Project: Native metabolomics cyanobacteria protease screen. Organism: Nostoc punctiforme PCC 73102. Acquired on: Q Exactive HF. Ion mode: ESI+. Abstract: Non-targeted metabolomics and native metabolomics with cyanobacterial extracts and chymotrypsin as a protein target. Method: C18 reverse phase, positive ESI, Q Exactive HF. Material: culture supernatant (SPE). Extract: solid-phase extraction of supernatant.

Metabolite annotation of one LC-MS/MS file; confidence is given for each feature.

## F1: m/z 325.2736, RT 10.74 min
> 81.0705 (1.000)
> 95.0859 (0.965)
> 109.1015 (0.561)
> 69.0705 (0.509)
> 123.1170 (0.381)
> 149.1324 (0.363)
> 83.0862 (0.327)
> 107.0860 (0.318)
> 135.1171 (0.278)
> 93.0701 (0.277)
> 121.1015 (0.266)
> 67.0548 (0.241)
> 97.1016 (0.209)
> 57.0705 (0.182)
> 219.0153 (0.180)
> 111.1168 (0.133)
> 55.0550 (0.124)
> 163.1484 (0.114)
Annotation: Composition C20H37O3+; not identified further. Estimated probability 1.00.

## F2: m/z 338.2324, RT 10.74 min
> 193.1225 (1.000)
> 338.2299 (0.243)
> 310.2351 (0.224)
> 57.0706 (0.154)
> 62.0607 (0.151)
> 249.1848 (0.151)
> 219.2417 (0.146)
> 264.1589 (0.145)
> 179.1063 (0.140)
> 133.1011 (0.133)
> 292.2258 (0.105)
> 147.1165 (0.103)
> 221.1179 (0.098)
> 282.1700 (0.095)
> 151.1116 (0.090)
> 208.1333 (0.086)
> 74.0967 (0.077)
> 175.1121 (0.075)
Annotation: Composition C19H32NO4+; not identified further. Estimated probability 0.99.

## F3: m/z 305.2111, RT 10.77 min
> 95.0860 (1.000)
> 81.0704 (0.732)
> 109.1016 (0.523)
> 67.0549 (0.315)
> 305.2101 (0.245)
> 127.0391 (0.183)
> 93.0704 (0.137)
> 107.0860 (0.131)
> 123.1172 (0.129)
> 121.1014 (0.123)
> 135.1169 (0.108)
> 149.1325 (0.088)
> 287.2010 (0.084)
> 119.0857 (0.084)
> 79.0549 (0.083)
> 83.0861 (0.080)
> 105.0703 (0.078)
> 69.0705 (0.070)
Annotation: Composition C19H29O3+; not identified further. Estimated probability 1.00.

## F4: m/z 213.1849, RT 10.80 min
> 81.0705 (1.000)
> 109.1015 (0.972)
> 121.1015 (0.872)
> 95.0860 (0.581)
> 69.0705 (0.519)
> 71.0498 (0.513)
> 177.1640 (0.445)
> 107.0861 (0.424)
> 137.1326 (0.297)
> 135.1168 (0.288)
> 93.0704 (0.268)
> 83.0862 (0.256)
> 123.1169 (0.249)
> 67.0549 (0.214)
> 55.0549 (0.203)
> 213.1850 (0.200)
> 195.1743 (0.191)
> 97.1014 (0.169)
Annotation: Composition C13H25O2+; not identified further. Estimated probability 1.00.

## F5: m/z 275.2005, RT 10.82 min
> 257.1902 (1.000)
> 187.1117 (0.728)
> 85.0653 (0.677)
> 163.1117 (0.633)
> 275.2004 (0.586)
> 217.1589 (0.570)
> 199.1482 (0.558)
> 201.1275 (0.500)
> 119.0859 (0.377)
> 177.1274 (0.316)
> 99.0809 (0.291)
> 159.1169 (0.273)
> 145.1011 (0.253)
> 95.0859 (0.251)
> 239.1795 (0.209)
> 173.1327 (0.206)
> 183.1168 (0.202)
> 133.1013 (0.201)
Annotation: Composition C18H27O2+; not identified further. Estimated probability 1.00.

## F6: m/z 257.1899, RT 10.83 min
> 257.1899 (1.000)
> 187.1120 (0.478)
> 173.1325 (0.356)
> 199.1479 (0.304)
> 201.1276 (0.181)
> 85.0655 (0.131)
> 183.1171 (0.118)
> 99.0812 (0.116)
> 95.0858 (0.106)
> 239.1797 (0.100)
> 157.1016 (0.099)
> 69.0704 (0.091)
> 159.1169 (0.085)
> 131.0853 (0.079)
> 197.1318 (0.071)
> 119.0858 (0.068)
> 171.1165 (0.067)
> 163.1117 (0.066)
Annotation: Composition C18H25O+; not identified further. Estimated probability 1.00.

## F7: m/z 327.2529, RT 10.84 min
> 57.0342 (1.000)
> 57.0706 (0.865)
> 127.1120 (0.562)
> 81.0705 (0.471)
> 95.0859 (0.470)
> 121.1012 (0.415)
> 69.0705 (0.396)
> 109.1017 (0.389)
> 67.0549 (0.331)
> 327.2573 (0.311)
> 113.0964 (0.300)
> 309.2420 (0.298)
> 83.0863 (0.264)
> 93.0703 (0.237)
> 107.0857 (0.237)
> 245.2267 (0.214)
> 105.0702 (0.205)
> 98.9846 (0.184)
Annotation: Composition C19H35O4+; not identified further. Another ion of the same compound would help confirm this. Estimated probability 0.98.

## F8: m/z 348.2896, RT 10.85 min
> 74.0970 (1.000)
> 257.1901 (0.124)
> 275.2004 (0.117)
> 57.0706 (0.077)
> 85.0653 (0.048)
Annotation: Composition C22H38NO2+; not identified further. Estimated probability 0.99.

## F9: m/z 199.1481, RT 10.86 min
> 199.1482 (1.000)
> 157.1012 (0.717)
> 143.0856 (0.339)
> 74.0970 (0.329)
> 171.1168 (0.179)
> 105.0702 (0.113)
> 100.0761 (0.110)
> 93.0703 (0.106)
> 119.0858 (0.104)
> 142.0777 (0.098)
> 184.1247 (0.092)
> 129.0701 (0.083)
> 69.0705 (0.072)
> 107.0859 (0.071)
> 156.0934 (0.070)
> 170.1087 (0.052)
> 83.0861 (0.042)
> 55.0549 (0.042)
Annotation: Composition C15H19+; not identified further. Estimated probability 1.00.

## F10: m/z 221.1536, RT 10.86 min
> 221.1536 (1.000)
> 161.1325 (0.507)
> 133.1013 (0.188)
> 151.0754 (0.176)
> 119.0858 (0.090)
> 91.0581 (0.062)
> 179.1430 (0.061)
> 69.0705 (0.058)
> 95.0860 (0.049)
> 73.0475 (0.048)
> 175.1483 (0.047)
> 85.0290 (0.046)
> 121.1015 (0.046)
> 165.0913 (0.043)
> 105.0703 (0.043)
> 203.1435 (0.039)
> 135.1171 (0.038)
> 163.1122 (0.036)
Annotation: Composition C14H21O2+; not identified further. Estimated probability 1.00.

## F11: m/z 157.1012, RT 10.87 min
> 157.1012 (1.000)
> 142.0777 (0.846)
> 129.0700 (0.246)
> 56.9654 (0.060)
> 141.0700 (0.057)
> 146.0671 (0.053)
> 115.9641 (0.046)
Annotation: Composition C12H13+; not identified further. Estimated probability 1.00.

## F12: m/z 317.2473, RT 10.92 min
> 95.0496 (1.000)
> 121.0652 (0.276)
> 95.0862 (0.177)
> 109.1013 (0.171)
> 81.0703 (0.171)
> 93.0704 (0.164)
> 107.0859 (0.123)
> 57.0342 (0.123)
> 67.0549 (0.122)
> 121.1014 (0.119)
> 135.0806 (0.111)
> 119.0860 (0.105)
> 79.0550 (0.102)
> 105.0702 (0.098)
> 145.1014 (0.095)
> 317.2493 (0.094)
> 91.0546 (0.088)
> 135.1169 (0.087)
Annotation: Composition C21H33O2+; not identified further. Estimated probability 1.00.
